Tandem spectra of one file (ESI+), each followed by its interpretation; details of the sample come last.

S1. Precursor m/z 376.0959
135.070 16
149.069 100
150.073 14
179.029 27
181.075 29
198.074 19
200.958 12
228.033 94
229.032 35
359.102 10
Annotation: Level 3: C17H17N3O5S | [M+H]+ | COc1ccc2[nH]c(S(=O)Cc3ncc(C(=O)O)c(OC)c3C)nc2c1 or isomer. RT 157 s.
Peak assignments: 179.029 = C8H7N2OS+ | 181.075 = C12H9N2+ | 198.074 = C9H12NO4+ | 228.033 = C9H10NO4S+ | 229.032 = C13H9O2S+

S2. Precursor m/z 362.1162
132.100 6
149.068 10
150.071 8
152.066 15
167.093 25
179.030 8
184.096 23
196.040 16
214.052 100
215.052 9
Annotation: Ion C17H20N3O4S+, likely [M+H]+ of C17H19N3O4S; structure open. Likely class: Benzimidazoles. RT 157 s.
Peak assignments: 132.100 = C6H14NO2+ | 150.071 = C4H12N3OS+ | 152.066 = C3H10N3O4+ | 184.096 = C9H14NO3+
Candidates for C17H19N3O4S [M+H]+, with the chance of each: 0.25 5-hydroxyomeprazole, COc1ccc2nc([S+]([O-])Cc3ncc(CO)c(OC)c3C)[nH]c2c1 | 0.03 COc1ccc2nc([S+]([O-])Cc3c(C)c(OC)c(C)c[n+]3[O-])[nH]c2c1 | 0.72 other

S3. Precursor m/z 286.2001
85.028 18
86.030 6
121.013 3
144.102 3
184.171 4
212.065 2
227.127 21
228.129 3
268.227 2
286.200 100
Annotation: Fragments are those of a acylcarnitine. Mass fits CAR 8:1, C15H27NO4, as [M+H]+. Double-bond position and branching are not determined. RT 173 s.
Peak assignments: 85.028 = C4H5O2+ | 144.102 = C7H14NO2+ | 184.171 = C11H22NO+ | 227.127 = C12H19O4+ (C3H9N lost) | 286.200 = C15H28NO4+ precursor

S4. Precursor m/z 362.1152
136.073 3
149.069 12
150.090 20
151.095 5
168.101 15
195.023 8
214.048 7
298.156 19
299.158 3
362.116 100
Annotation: [M+H]+ of C17H19N3O4S: Omeprazole sulfone, COc1ccc2nc(S(=O)(=O)Cc3ncc(C)c(OC)c3C)[nH]c2c1. RT 182 s.
Peak assignments: 150.090 = C9H12NO+ | 168.101 = C9H14NO2+ | 214.048 = C12H8NO3+ | 298.156 = C17H20N3O2+ (O2S lost) | 362.116 = C17H20N3O4S+ precursor
Candidates for C17H19N3O4S [M+H]+, with the chance of each: 0.92 Omeprazole sulfone, COc1ccc2nc(S(=O)(=O)Cc3ncc(C)c(OC)c3C)[nH]c2c1 | 0.08 other

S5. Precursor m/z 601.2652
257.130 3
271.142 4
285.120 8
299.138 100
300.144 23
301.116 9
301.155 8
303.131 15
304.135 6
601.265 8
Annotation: Ion formula C33H37N4O7+; adduct and structure open. Likely class: Tetrapyrroles and derivatives. RT 217 s.
Peak assignments: 285.120 = C11H17N4O5+ | 301.155 = C17H21N2O3+ | 601.265 = C33H37N4O7+ precursor

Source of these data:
Organism: Homo sapiens
Instrument: maXis
Preparation in this study: Blood plasma untargeted LC-MS/MS on a maXis qTOF, positive mode.
This injection: method: LC-MS/MS positive mode maXis; clinical group: before antibiotics; time: 480 min after dosing; treatment: probe drugs (omeprazole, dextromethorphan, caffeine, midazolam); material: blood plasma
Title: INN - Drug Metabolism Blood
Accession: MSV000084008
